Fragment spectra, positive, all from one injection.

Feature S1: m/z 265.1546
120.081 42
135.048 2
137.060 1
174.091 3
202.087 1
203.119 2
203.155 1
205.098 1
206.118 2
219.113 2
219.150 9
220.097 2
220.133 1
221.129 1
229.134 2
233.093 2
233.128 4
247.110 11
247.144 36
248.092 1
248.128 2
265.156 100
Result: Composition C14H21N2O3+; not identified further. Class: Carboxylic acids and derivatives. Observed at 3.0 min.
Fragment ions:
  120.081 C8H10N+
  174.091 C11H12NO+ loss of C3H9NO2
  203.119 C12H15N2O+ loss of C2H6O2
  219.113 C12H15N2O2+ loss of C2H6O
  219.150 C13H19N2O+ loss of CH2O2
  220.097 C12H14NO3+ loss of C2H7N
  229.134 C14H17N2O+ loss of 2 H2O
  233.128 C13H17N2O2+ loss of CH4O
  247.144 C14H19N2O2+ loss of H2O
  248.128 C14H18NO3+ loss of NH3
  265.156 C14H21N2O3+ precursor

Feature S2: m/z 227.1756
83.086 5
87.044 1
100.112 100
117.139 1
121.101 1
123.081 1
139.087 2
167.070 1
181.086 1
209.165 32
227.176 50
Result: Composition C12H23N2O2+; not identified further. Observed at 3.0 min.
Fragment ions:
  83.086 C6H11+
  100.112 C6H14N+
  209.165 C12H21N2O+ loss of H2O
  227.176 C12H23N2O2+ precursor

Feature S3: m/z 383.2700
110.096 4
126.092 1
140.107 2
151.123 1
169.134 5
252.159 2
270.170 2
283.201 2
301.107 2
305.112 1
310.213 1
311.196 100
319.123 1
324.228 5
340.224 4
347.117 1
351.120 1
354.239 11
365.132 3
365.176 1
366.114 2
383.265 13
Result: Not annotated. Observed at 3.0 min.

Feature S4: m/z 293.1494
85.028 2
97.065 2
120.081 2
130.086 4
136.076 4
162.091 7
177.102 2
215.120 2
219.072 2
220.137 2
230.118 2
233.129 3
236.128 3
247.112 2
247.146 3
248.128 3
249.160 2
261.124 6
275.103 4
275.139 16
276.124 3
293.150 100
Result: Composition C15H21N2O4+; not identified further. Possibly formed in the source. Observed at 3.0 min.
Fragment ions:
  85.028 C4H5O2+
  97.065 C6H9O+
  120.081 C8H10N+
  130.086 C6H12NO2+
  136.076 C8H10NO+
  162.091 C10H12NO+
  177.102 C10H13N2O+
  230.118 C14H16NO2+ loss of CH5NO2
  233.129 C13H17N2O2+ loss of C2H4O2
  236.128 C13H18NO3+ loss of C2H3NO
  248.128 C14H18NO3+ loss of CH3NO
  249.160 C14H21N2O2+ loss of CO2
  261.124 C14H17N2O3+ loss of CH4O
  275.139 C15H19N2O3+ loss of H2O
  276.124 C15H18NO4+ loss of NH3
  293.150 C15H21N2O4+ precursor

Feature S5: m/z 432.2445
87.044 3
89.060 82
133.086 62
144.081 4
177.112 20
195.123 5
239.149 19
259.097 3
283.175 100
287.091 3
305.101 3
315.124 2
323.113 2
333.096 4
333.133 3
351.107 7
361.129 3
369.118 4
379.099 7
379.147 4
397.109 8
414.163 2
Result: C17H38NO11+; most likely C17H34O11 as [M+NH4]+. No structure assigned. Observed at 3.0 min.
Fragment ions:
  89.060 C4H9O2+
  133.086 C6H13O3+
  177.112 C8H17O4+
  195.123 C8H19O5+
  239.149 C10H23O6+
  283.175 C12H27O7+

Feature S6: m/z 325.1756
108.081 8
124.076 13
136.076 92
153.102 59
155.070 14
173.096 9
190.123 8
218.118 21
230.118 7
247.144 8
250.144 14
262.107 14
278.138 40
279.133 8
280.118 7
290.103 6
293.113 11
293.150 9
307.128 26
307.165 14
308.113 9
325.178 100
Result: Unknown. Observed at 3.0 min.

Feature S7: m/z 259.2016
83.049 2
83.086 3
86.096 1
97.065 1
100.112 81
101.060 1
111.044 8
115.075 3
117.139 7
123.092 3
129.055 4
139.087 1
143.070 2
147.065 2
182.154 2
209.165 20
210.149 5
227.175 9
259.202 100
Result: C13H27N2O3+; most likely C13H26N2O3 as [M+H]+. No structure assigned. Class: Fatty Acyls. Observed at 3.0 min.
Possible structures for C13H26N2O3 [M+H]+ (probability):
  0.45 methyl 6-(6-aminohexylamino)-6-oxohexanoate, COC(=O)CCCCC(=O)NCCCCCCN
  0.18 7-(6-aminohexylamino)-7-oxoheptanoic acid, NCCCCCCNC(=O)CCCCCC(=O)O
  0.37 none of these
Fragment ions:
  83.086 C6H11+
  100.112 C6H14N+
  111.044 C6H7O2+
  117.139 C6H17N2+
  129.055 C6H9O3+
  209.165 C12H21N2O+ loss of CH6O2
  210.149 C12H20NO2+ loss of CH7NO
  227.175 C12H23N2O2+ loss of CH4O
  259.202 C13H27N2O3+ precursor

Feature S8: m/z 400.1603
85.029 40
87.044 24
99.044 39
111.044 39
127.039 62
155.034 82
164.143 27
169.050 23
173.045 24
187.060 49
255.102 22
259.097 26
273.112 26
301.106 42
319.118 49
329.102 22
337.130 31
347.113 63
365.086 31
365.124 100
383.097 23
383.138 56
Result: Composition C18H26NO9+; not identified further. Observed at 3.1 min.
Fragment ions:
  85.029 C4H5O2+
  87.044 C4H7O2+
  99.044 C5H7O2+
  111.044 C6H7O2+
  127.039 C6H7O3+
  155.034 C7H7O4+
  164.143 C11H18N+
  169.050 C8H9O4+
  173.045 C7H9O5+
  187.060 C8H11O5+
  255.102 C16H15O3+
  259.097 C15H15O4+
  273.112 C16H17O4+
  301.106 C17H17O5+ loss of CH9NO4
  319.118 C17H19O6+ loss of CH7NO3
  329.102 C18H17O6+ loss of H9NO3
  337.130 C17H21O7+ loss of CH5NO2
  347.113 C18H19O7+ loss of 2 H2O + NH3
  365.124 C18H21O8+ loss of H2O + NH3

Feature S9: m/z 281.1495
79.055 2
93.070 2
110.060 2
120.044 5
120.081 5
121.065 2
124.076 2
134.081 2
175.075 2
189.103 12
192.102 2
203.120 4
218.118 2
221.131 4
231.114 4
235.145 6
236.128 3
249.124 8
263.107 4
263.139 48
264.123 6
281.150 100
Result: Composition C14H21N2O4+; not identified further. Observed at 3.1 min.
Fragment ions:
  120.044 C7H6NO+
  120.081 C8H10N+
  121.065 C8H9O+
  175.075 C11H11O2+
  189.103 C11H13N2O+ loss of C3H8O3
  192.102 C11H14NO2+ loss of C3H7NO2
  231.114 C13H15N2O2+ loss of CH6O2
  235.145 C13H19N2O2+ loss of CH2O2
  236.128 C13H18NO3+ loss of CH3NO
  249.124 C13H17N2O3+ loss of CH4O
  263.139 C14H19N2O3+ loss of H2O
  264.123 C14H18NO4+ loss of NH3
  281.150 C14H21N2O4+ precursor

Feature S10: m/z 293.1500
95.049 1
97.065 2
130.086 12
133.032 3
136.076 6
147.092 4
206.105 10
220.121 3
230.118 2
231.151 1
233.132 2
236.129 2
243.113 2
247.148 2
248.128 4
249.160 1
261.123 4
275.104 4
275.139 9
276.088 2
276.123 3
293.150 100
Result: Composition C15H21N2O4+; not identified further. Observed at 3.1 min.
Fragment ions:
  95.049 C6H7O+
  97.065 C6H9O+
  130.086 C6H12NO2+
  136.076 C8H10NO+
  147.092 C9H11N2+
  206.105 C11H14N2O2+•
  220.121 C12H16N2O2+•
  230.118 C14H16NO2+ loss of CH5NO2
  236.129 C13H18NO3+ loss of C2H3NO
  243.113 C14H15N2O2+ loss of CH6O2
  248.128 C14H18NO3+ loss of CH3NO
  249.160 C14H21N2O2+ loss of CO2
  261.123 C14H17N2O3+ loss of CH4O
  275.139 C15H19N2O3+ loss of H2O
  276.123 C15H18NO4+ loss of NH3
  293.150 C15H21N2O4+ precursor

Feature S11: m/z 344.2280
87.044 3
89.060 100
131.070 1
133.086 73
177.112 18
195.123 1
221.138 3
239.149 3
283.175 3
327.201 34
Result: C14H30O8, seen as [M+NH4]+; assigned to heptaethylene glycol, OCCOCCOCCOCCOCCOCCOCCO. Class: Organooxygen compounds. Observed at 3.2 min.
Possible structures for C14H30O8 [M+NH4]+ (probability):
  0.96 heptaethylene glycol, OCCOCCOCCOCCOCCOCCOCCO
  0.04 none of these
Fragment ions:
  89.060 C4H9O2+ (piece *CCOCCO)
  133.086 C6H13O3+ (piece *CCOCCOCCO)
  177.112 C8H17O4+ (piece *CCOCCOCCOCCO)
  327.201 C14H31O8+ loss of NH3

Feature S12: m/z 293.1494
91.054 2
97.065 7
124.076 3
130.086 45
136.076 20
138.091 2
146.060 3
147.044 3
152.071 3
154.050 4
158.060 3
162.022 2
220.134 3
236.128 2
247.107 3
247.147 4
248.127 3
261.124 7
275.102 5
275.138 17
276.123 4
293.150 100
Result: Composition C15H21N2O4+; not identified further. Observed at 3.3 min.
Fragment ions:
  91.054 C7H7+
  97.065 C6H9O+
  124.076 C7H10NO+
  130.086 C6H12NO2+
  136.076 C8H10NO+
  138.091 C8H12NO+
  146.060 C9H8NO+
  147.044 C9H7O2+
  152.071 C8H10NO2+
  154.050 C7H8NO3+
  158.060 C10H8NO+
  236.128 C13H18NO3+ loss of C2H3NO
  247.107 C13H15N2O3+ loss of C2H6O
  261.124 C14H17N2O3+ loss of CH4O
  275.138 C15H19N2O3+ loss of H2O
  276.123 C15H18NO4+ loss of NH3
  293.150 C15H21N2O4+ precursor

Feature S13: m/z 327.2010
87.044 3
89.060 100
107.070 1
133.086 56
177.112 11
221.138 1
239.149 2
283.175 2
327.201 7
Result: Composition C14H31O8+; not identified further. Class: Organooxygen compounds. Observed at 3.3 min.
Fragment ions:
  89.060 C4H9O2+
  133.086 C6H13O3+
  177.112 C8H17O4+
  327.201 C14H31O8+ precursor

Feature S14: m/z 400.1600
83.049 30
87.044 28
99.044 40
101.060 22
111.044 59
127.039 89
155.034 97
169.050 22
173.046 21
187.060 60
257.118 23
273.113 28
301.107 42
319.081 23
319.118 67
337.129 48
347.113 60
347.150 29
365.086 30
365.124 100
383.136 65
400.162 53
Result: C18H26NO9+; most likely C18H22O9 as [M+NH4]+. No structure assigned. Observed at 3.3 min.
Fragment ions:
  83.049 C5H7O+
  87.044 C4H7O2+
  99.044 C5H7O2+
  101.060 C5H9O2+
  111.044 C6H7O2+
  127.039 C6H7O3+
  155.034 C7H7O4+
  169.050 C8H9O4+
  187.060 C8H11O5+
  257.118 C16H17O3+
  273.113 C16H17O4+
  301.107 C17H17O5+ loss of CH9NO4
  319.081 C16H15O7+ loss of C2H11NO2
  319.118 C17H19O6+ loss of CH7NO3
  337.129 C17H21O7+ loss of CH5NO2
  347.113 C18H19O7+ loss of 2 H2O + NH3
  365.124 C18H21O8+ loss of H2O + NH3
  400.162 C18H26NO9+ precursor

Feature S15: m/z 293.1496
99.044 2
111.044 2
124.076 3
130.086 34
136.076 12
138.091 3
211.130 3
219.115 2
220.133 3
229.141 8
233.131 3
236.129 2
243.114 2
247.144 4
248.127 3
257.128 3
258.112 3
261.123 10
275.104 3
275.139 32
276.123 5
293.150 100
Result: Composition C15H21N2O4+; not identified further. Observed at 3.4 min.
Fragment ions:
  99.044 C5H7O2+
  111.044 C6H7O2+
  124.076 C7H10NO+
  130.086 C6H12NO2+
  136.076 C8H10NO+
  138.091 C8H12NO+
  220.133 C13H18NO2+ loss of C2H3NO2
  236.129 C13H18NO3+ loss of C2H3NO
  243.114 C14H15N2O2+ loss of CH6O2
  247.144 C14H19N2O2+ loss of CH2O2
  257.128 C15H17N2O2+ loss of 2 H2O
  258.112 C15H16NO3+ loss of H2O + NH3
  261.123 C14H17N2O3+ loss of CH4O
  275.139 C15H19N2O3+ loss of H2O
  276.123 C15H18NO4+ loss of NH3
  293.150 C15H21N2O4+ precursor

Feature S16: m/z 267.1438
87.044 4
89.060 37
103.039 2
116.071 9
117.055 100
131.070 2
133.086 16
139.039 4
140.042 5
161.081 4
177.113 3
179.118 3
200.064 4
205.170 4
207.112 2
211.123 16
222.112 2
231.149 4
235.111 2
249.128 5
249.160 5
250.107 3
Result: C11H23O7+; most likely C11H22O7 as [M+H]+. No structure assigned. Class: Carboxylic acids and derivatives. Observed at 3.4 min.
Possible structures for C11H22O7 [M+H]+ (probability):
  0.22 COC(=O)COCCOCCOCCOCCO
  0.78 none of these
Fragment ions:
  89.060 C4H9O2+
  117.055 C5H9O3+
  133.086 C6H13O3+

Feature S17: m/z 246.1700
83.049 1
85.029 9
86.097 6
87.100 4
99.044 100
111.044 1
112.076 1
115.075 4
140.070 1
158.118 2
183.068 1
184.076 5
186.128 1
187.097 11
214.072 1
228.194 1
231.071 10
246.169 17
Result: Composition C12H24NO4+; not identified further. Class: Fatty Acyls. Observed at 3.4 min.
Fragment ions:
  85.029 C4H5O2+
  86.097 C5H12N+
  99.044 C5H7O2+
  187.097 C9H15O4+ loss of C3H9N
  246.169 C12H24NO4+ precursor

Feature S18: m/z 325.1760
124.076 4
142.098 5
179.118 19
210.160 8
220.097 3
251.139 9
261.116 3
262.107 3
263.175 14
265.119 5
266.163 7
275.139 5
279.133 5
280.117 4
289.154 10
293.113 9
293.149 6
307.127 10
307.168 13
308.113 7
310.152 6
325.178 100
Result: Composition C16H25N2O5+; not identified further. Observed at 3.4 min.
Fragment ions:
  124.076 C7H10NO+
  179.118 C10H15N2O+
  220.097 C12H14NO3+
  251.139 C13H19N2O3+ loss of C3H6O2
  262.107 C14H16NO4+ loss of C2H9NO
  263.175 C15H23N2O2+ loss of CH2O3
  265.119 C13H17N2O4+ loss of C3H8O
  266.163 C14H22N2O3+•
  275.139 C15H19N2O3+ loss of CH6O2
  280.117 C14H18NO5+ loss of C2H7N
  289.154 C16H21N2O3+ loss of 2 H2O
  293.149 C15H21N2O4+ loss of CH4O
  310.152 C15H22N2O5+•
  325.178 C16H25N2O5+ precursor

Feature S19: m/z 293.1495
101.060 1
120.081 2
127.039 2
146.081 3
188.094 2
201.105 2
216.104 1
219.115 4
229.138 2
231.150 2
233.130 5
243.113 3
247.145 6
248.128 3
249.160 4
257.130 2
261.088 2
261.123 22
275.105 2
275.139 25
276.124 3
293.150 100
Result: Composition C15H21N2O4+; not identified further. Observed at 3.5 min.
Fragment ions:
  101.060 C5H9O2+
  120.081 C8H10N+
  127.039 C6H7O3+
  146.081 C6H12NO3+
  243.113 C14H15N2O2+ loss of CH6O2
  247.145 C14H19N2O2+ loss of CH2O2
  248.128 C14H18NO3+ loss of CH3NO
  249.160 C14H21N2O2+ loss of CO2
  261.123 C14H17N2O3+ loss of CH4O
  275.139 C15H19N2O3+ loss of H2O
  276.124 C15H18NO4+ loss of NH3
  293.150 C15H21N2O4+ precursor

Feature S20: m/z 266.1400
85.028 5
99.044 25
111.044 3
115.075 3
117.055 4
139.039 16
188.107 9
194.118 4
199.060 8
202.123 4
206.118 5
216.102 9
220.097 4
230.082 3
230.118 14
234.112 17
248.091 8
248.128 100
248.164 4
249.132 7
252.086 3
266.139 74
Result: Composition C14H20NO4+; not identified further. Observed at 3.5 min.
Fragment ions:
  85.028 C4H5O2+
  99.044 C5H7O2+
  117.055 C5H9O3+
  139.039 C7H7O3+
  188.107 C12H14NO+ loss of C2H6O3
  206.118 C12H16NO2+ loss of C2H4O2
  216.102 C13H14NO2+ loss of CH6O2
  230.118 C14H16NO2+ loss of 2 H2O
  234.112 C13H16NO3+ loss of CH4O
  248.128 C14H18NO3+ loss of H2O
  266.139 C14H20NO4+ precursor

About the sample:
Source given for the study: environmental samples
MS platform: Q Exactive
Preparation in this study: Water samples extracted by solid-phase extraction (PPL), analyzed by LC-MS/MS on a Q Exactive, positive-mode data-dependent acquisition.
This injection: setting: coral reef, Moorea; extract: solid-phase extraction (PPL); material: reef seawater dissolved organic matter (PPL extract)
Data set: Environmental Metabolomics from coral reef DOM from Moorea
